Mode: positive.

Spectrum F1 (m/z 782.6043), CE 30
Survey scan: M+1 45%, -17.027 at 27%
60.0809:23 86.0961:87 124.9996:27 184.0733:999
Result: Best ion formula, uncertain: C45H85NO7P+. Estimated probability 0.85. tR 20.6 min.
Peak assignments: 184.0733 C5H15NO4P+; 86.0961 C5H12N+

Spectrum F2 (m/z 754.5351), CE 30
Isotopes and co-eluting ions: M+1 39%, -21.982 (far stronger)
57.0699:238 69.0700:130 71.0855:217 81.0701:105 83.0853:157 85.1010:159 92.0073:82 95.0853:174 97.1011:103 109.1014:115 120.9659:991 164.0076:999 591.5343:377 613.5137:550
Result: C40H78NNaO8P+; most likely C40H78NO8P as [M+Na]+. No structure assigned. Class: Glycerophospholipids. Estimated probability 0.94. tR 20.7 min.
Peak assignments: 613.5137 C38H70NaO4+; 591.5343 C38H71O4+; 164.0076 C2H8NNaO4P+; 109.1014 C8H13+; 97.1011 C7H13+; 95.0853 C7H11+; 85.1010 C6H13+; 83.0853 C6H11+; 81.0701 C6H9+; 71.0855 C5H11+; 69.0700 C5H9+; 57.0699 C4H9+

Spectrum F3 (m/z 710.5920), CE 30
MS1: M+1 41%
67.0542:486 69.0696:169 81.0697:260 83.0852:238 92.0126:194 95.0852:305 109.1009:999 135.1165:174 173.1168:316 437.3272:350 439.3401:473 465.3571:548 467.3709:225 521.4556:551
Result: The ion is C42H80NO7+. Class: Glycerolipids. Estimated probability 0.98. tR 20.7 min.
Peak assignments: 521.4556 C33H61O4+; 467.3709 C28H51O5+; 465.3571 C28H49O5+; 439.3401 C26H47O5+; 173.1168 C9H17O3+; 135.1165 C10H15+; 109.1009 C8H13+; 95.0852 C7H11+; 83.0852 C6H11+; 81.0697 C6H9+; 69.0696 C5H9+; 67.0542 C5H7+

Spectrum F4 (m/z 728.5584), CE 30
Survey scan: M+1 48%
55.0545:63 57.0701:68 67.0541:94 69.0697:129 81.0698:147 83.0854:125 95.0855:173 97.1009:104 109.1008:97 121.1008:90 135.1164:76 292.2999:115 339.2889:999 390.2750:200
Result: The ion is C41H79NO7P+. Class: Glycerophospholipids. Estimated probability 1.00. tR 20.7 min.
Peak assignments: 390.2750 C20H41NO4P+; 339.2889 C21H39O3+; 292.2999 C20H38N+; 135.1164 C10H15+; 121.1008 C9H13+; 109.1008 C8H13+; 97.1009 C7H13+; 95.0855 C7H11+; 83.0854 C6H11+; 81.0698 C6H9+; 69.0697 C5H9+; 67.0541 C5H7+; 57.0701 C4H9+; 55.0545 C4H7+

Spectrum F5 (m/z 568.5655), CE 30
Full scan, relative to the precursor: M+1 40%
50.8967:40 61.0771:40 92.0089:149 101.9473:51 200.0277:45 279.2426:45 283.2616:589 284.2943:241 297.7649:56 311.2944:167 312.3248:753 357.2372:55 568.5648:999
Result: The ion is C36H74NO3+. Estimated probability 1.00. tR 20.7 min.
Peak assignments: 568.5648 C36H74NO3+ (precursor); 312.3248 C20H42NO+; 311.2944 C20H39O2+; 284.2943 C18H38NO+; 283.2616 C18H35O2+

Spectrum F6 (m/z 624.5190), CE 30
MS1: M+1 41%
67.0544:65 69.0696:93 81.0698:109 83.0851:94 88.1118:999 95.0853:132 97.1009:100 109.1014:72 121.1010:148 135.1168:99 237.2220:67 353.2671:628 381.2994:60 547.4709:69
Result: The ion is C37H70NO6+. Class: Glycerolipids. Estimated probability 0.93. tR 20.7 min.
Peak assignments: 547.4709 C35H63O4+ (C2H7NO2 lost); 381.2994 C23H41O4+; 353.2671 C21H37O4+; 135.1168 C10H15+; 121.1010 C9H13+; 109.1014 C8H13+; 97.1009 C7H13+; 95.0853 C7H11+; 83.0851 C6H11+; 81.0698 C6H9+; 69.0696 C5H9+; 67.0544 C5H7+

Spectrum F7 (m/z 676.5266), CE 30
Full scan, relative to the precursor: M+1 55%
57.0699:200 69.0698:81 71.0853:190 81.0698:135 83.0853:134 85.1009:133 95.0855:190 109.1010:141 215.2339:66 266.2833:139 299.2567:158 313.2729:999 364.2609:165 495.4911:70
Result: C37H75NO7P+; most likely C37H74NO7P as [M+H]+. No structure assigned. Class: Glycerophospholipids. Estimated probability 0.95. tR 20.7 min.
Peak assignments: 495.4911 C36H63+; 364.2609 C18H39NO4P+; 313.2729 C19H37O3+; 299.2567 C18H35O3+; 266.2833 C18H36N+; 109.1010 C8H13+; 95.0855 C7H11+; 85.1009 C6H13+; 83.0853 C6H11+; 81.0698 C6H9+; 71.0853 C5H11+; 69.0698 C5H9+; 57.0699 C4H9+

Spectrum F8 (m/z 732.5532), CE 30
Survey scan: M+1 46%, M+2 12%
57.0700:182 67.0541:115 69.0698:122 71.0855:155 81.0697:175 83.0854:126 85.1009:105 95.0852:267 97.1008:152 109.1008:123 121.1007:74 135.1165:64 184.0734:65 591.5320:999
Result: The ion is C40H79NO8P+. Estimated probability 1.00. tR 20.7 min.
Peak assignments: 591.5320 C38H71O4+; 184.0734 C5H15NO4P+; 135.1165 C10H15+; 121.1007 C9H13+; 109.1008 C8H13+; 97.1008 C7H13+; 95.0852 C7H11+; 85.1009 C6H13+; 83.0854 C6H11+; 81.0697 C6H9+; 71.0855 C5H11+; 69.0698 C5H9+; 67.0541 C5H7+; 57.0700 C4H9+

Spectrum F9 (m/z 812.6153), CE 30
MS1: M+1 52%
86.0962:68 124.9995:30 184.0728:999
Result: Fragments are those of a phosphatidylcholine. Mass fits PC 38:3, C46H86NO8P, as [M+H]+. Sum composition; the individual chains are not resolved. tR 20.7 min.
Peak assignments: 184.0728 C5H15NO4P+; 86.0962 C5H12N+

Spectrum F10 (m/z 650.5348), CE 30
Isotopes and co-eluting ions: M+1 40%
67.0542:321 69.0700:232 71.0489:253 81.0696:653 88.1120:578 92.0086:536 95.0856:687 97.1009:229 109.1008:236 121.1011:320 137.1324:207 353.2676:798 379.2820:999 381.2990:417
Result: The ion is C39H72NO6+. Estimated probability 0.96. tR 20.7 min.
Peak assignments: 381.2990 C23H41O4+; 379.2820 C23H39O4+; 353.2676 C21H37O4+; 137.1324 C10H17+; 121.1011 C9H13+; 109.1008 C8H13+; 97.1009 C7H13+; 95.0856 C7H11+; 81.0696 C6H9+; 71.0489 C4H7O+; 69.0700 C5H9+; 67.0542 C5H7+

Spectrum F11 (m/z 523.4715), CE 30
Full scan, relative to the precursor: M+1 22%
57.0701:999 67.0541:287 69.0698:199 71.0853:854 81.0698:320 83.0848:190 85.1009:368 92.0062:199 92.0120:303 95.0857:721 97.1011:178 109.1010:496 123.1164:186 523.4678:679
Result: C33H63O4+; most likely C33H64O5 as [M+H-H2O]+. No structure assigned. Class: Glycerolipids. Estimated probability 0.92. tR 20.8 min.
Peak assignments: 523.4678 C33H63O4+ (precursor); 123.1164 C9H15+; 109.1010 C8H13+; 97.1011 C7H13+; 95.0857 C7H11+; 85.1009 C6H13+; 83.0848 C6H11+; 81.0698 C6H9+; 71.0853 C5H11+; 69.0698 C5H9+; 67.0541 C5H7+; 57.0701 C4H9+

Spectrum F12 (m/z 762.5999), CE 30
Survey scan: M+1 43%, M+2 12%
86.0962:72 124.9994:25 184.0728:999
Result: [M+H]+ of PC 34:0, C42H84NO8P. Estimated probability 0.94. tR 20.8 min.
Peak assignments: 184.0728 C5H15NO4P+; 86.0962 C5H12N+

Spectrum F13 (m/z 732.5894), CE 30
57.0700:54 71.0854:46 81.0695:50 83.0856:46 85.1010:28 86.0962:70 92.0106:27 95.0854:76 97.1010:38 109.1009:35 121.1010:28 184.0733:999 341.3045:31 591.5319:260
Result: [M+H]+ of PC O-33:1, C41H82NO7P. Estimated probability 0.95. tR 20.8 min.
Peak assignments: 591.5319 C38H71O4+; 184.0733 C5H15NO4P+; 95.0854 C7H11+; 86.0962 C5H12N+; 83.0856 C6H11+; 81.0695 C6H9+; 71.0854 C5H11+; 57.0700 C4H9+

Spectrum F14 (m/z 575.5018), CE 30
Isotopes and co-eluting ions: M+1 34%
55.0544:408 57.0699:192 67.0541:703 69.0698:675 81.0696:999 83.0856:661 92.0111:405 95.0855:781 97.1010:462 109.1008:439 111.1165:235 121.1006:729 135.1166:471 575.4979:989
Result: Formula only (level 4): ion C37H67O4+; adduct uncertain. tR 20.8 min.
Peak assignments: 575.4979 C37H67O4+ (precursor); 135.1166 C10H15+; 121.1006 C9H13+; 111.1165 C8H15+; 109.1008 C8H13+; 97.1010 C7H13+; 95.0855 C7H11+; 83.0856 C6H11+; 81.0696 C6H9+; 69.0698 C5H9+; 67.0541 C5H7+; 57.0699 C4H9+; 55.0544 C4H7+

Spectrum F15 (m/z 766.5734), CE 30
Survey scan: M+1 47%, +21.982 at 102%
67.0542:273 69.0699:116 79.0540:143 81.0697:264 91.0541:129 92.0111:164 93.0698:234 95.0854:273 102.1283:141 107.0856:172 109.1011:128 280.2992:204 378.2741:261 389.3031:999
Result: The ion is C44H81NO7P+. Estimated probability 0.92. tR 20.8 min.
Peak assignments: 389.3031 C25H41O3+; 280.2992 C19H38N+; 109.1011 C8H13+; 107.0856 C8H11+; 102.1283 C6H16N+; 95.0854 C7H11+; 93.0698 C7H9+; 91.0541 C7H7+; 81.0697 C6H9+; 79.0540 C6H7+; 69.0699 C5H9+; 67.0542 C5H7+

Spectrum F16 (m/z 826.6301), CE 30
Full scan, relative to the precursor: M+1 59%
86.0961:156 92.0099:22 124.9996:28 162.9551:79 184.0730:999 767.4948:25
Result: The ion is C47H89NO8P+. Class: Glycerophospholipids. Estimated probability 0.91. tR 20.9 min.
Peak assignments: 184.0730 C5H15NO4P+; 86.0961 C5H12N+

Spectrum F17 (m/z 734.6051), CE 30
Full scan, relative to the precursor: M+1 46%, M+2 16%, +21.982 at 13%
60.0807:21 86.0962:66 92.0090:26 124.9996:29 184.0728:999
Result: Level 3: PC O-33:0 | C41H84NO7P | [M+H]+. tR 20.9 min.
Peak assignments: 184.0728 C5H15NO4P+; 86.0962 C5H12N+

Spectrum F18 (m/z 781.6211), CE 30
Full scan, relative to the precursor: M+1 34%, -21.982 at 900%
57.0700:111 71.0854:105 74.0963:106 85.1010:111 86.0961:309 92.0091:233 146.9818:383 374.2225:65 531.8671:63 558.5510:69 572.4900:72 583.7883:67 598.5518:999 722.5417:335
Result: C43H87N2NaO6P+; most likely C43H87N2O6P as [M+Na]+. No structure assigned. Class: Sphingolipids. Estimated probability 0.92. tR 20.9 min.
Peak assignments: 722.5417 C40H78NNaO6P+ (C3H9N lost); 598.5518 C38H73NNaO2+; 146.9818 C2H5NaO4P+; 86.0961 C5H12N+; 85.1010 C6H13+; 74.0963 C4H12N+; 71.0854 C5H11+; 57.0700 C4H9+

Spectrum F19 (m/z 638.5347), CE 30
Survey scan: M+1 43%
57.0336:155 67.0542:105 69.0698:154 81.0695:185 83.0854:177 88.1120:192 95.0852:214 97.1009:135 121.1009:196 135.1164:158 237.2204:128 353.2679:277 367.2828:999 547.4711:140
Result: The ion is C38H72NO6+. Estimated probability 0.93. tR 20.9 min.
Peak assignments: 547.4711 C35H63O4+ (C3H9NO2 lost); 367.2828 C22H39O4+; 353.2679 C21H37O4+; 237.2204 C16H29O+; 135.1164 C10H15+; 121.1009 C9H13+; 97.1009 C7H13+; 95.0852 C7H11+; 83.0854 C6H11+; 81.0695 C6H9+; 69.0698 C5H9+; 67.0542 C5H7+; 57.0336 C3H5O+

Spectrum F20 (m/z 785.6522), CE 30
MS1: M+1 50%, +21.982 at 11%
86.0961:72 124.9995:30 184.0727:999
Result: [M+H]+ of SM 40:2;O2, C45H89N2O6P. Estimated probability 0.97. tR 21.0 min.
Peak assignments: 184.0727 C5H15NO4P+; 86.0961 C5H12N+

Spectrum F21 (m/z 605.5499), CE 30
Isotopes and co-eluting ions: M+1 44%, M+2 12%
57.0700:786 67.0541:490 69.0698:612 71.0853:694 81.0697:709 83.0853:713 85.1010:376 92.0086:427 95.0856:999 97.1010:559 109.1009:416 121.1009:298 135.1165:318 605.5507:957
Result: C39H73O4+; most likely C39H74O5 as [M+H-H2O]+. No structure assigned. Estimated probability 0.90. tR 21.0 min.
Peak assignments: 605.5507 C39H73O4+ (precursor); 135.1165 C10H15+; 121.1009 C9H13+; 109.1009 C8H13+; 97.1010 C7H13+; 95.0856 C7H11+; 85.1010 C6H13+; 83.0853 C6H11+; 81.0697 C6H9+; 71.0853 C5H11+; 69.0698 C5H9+; 67.0541 C5H7+; 57.0700 C4H9+

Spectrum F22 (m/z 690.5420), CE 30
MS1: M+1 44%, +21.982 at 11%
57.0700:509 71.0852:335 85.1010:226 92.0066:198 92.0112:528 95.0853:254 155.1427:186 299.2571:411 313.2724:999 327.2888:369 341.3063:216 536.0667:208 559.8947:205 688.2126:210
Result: C38H77NO7P+; most likely C38H76NO7P as [M+H]+. No structure assigned. Estimated probability 1.00. tR 21.1 min.
Peak assignments: 341.3063 C24H39N+•; 327.2888 C20H39O3+; 313.2724 C19H37O3+; 299.2571 C18H35O3+; 155.1427 C10H19O+; 95.0853 C7H11+; 85.1010 C6H13+; 71.0852 C5H11+; 57.0700 C4H9+

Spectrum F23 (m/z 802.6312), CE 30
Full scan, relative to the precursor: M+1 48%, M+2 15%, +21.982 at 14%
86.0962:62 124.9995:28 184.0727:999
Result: [M+H]+ of PC 37:1, C45H88NO8P. Estimated probability 1.00. tR 21.1 min.
Peak assignments: 184.0727 C5H15NO4P+; 86.0962 C5H12N+

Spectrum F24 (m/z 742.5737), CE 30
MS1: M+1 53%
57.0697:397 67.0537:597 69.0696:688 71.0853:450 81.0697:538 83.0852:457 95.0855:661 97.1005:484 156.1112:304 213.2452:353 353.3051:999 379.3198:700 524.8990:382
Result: Best ion formula, uncertain: C42H81NO7P+. Class: Glycerophospholipids. Estimated probability 0.81. tR 21.1 min.
Peak assignments: 379.3198 C24H43O3+; 353.3051 C22H41O3+; 97.1005 C7H13+; 95.0855 C7H11+; 83.0852 C6H11+; 81.0697 C6H9+; 71.0853 C5H11+; 69.0696 C5H9+; 67.0537 C5H7+; 57.0697 C4H9+

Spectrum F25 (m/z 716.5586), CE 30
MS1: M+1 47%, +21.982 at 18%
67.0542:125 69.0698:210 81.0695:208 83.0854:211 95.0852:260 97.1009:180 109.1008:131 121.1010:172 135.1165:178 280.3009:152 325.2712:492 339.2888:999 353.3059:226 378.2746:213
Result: C40H79NO7P+; most likely C40H78NO7P as [M+H]+. No structure assigned. Class: Glycerophospholipids. Estimated probability 0.93. tR 21.1 min.
Peak assignments: 378.2746 C19H41NO4P+; 353.3059 C25H39N+•; 339.2888 C21H39O3+; 135.1165 C10H15+; 121.1010 C9H13+; 109.1008 C8H13+; 97.1009 C7H13+; 95.0852 C7H11+; 83.0854 C6H11+; 81.0695 C6H9+; 69.0698 C5H9+; 67.0542 C5H7+

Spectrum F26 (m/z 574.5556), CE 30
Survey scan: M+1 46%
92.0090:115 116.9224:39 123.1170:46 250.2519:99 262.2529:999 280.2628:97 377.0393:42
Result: The ion is C38H72NO2+. Class: Fatty Acyls. Estimated probability 1.00. tR 21.1 min.
Peak assignments: 280.2628 C18H34NO+; 262.2529 C18H32N+; 250.2519 C17H32N+; 123.1170 C9H15+

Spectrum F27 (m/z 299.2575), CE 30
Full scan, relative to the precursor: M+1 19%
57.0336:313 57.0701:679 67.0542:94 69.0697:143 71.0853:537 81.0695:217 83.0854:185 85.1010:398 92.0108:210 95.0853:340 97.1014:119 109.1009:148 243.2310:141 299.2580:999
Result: The ion is C18H35O3+. Class: Glycerolipids. Estimated probability 1.00. tR 21.2 min.
Peak assignments: 299.2580 C18H35O3+ (precursor); 243.2310 C15H31O2+ (C3H4O lost); 109.1009 C8H13+; 97.1014 C7H13+; 95.0853 C7H11+; 85.1010 C6H13+; 83.0854 C6H11+; 81.0695 C6H9+; 71.0853 C5H11+; 69.0697 C5H9+; 67.0542 C5H7+; 57.0701 C4H9+; 57.0336 C3H5O+

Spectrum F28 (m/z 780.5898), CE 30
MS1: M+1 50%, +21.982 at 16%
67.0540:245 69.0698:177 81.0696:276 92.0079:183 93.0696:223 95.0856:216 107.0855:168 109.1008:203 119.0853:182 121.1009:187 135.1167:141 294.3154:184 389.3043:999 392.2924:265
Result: The ion is C45H83NO7P+. Class: Glycerophospholipids. Estimated probability 1.00. tR 21.2 min.
Peak assignments: 392.2924 C20H43NO4P+; 389.3043 C25H41O3+; 294.3154 C20H40N+; 135.1167 C10H15+; 121.1009 C9H13+; 119.0853 C9H11+; 109.1008 C8H13+; 107.0855 C8H11+; 95.0856 C7H11+; 93.0696 C7H9+; 81.0696 C6H9+; 69.0698 C5H9+; 67.0540 C5H7+

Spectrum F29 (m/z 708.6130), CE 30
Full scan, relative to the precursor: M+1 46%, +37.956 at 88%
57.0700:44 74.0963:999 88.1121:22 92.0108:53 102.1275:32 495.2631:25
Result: Precursor ion composition C43H82NO6+; no structure assigned. tR 21.2 min.
Peak assignments: 57.0700 C4H9+

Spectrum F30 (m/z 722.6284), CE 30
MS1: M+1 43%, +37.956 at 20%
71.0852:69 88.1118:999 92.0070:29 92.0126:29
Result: Level 4: C44H84NO6+. tR 21.2 min.
Peak assignments: 71.0852 C5H11+

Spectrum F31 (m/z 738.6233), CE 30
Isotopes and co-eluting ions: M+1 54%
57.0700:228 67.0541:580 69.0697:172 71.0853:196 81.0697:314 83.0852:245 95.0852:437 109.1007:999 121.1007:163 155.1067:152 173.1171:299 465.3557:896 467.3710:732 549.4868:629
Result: The ion is C44H84NO7+. Estimated probability 0.98. tR 21.3 min.
Peak assignments: 549.4868 C35H65O4+; 467.3710 C28H51O5+; 465.3557 C28H49O5+; 173.1171 C9H17O3+; 155.1067 C9H15O2+; 121.1007 C9H13+; 109.1007 C8H13+; 95.0852 C7H11+; 83.0852 C6H11+; 81.0697 C6H9+; 71.0853 C5H11+; 69.0697 C5H9+; 67.0541 C5H7+; 57.0700 C4H9+

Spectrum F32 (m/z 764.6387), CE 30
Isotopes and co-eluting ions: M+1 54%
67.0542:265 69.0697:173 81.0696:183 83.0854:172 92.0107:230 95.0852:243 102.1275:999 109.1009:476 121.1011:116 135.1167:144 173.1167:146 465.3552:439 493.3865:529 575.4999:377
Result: The ion is C46H86NO7+. Class: Glycerolipids. Estimated probability 0.94. tR 21.4 min.
Peak assignments: 493.3865 C30H53O5+; 465.3552 C28H49O5+; 173.1167 C9H17O3+; 135.1167 C10H15+; 121.1011 C9H13+; 109.1009 C8H13+; 95.0852 C7H11+; 83.0854 C6H11+; 81.0696 C6H9+; 69.0697 C5H9+; 67.0542 C5H7+

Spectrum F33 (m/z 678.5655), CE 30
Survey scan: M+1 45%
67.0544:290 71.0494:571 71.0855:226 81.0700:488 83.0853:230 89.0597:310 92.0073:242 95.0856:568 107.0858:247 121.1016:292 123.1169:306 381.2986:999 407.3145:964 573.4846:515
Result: C41H76NO6+; most likely C41H72O6 as [M+NH4]+. No structure assigned. Class: Glycerolipids. Estimated probability 0.95. tR 21.4 min.
Peak assignments: 573.4846 C37H65O4+; 407.3145 C25H43O4+; 381.2986 C23H41O4+; 123.1169 C9H15+; 121.1016 C9H13+; 107.0858 C8H11+; 95.0856 C7H11+; 83.0853 C6H11+; 81.0700 C6H9+; 71.0855 C5H11+; 71.0494 C4H7O+; 67.0544 C5H7+

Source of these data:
Sample origin: Mus musculus
MS platform: Thermo Q Exactive Orbitrap
Preparation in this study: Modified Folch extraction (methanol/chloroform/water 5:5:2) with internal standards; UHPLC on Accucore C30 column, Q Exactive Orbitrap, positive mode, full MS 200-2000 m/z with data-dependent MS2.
Genotype: wild type
Dose: 100 uM
Time: 96 h
Strain: 3T3-L1
Treatment: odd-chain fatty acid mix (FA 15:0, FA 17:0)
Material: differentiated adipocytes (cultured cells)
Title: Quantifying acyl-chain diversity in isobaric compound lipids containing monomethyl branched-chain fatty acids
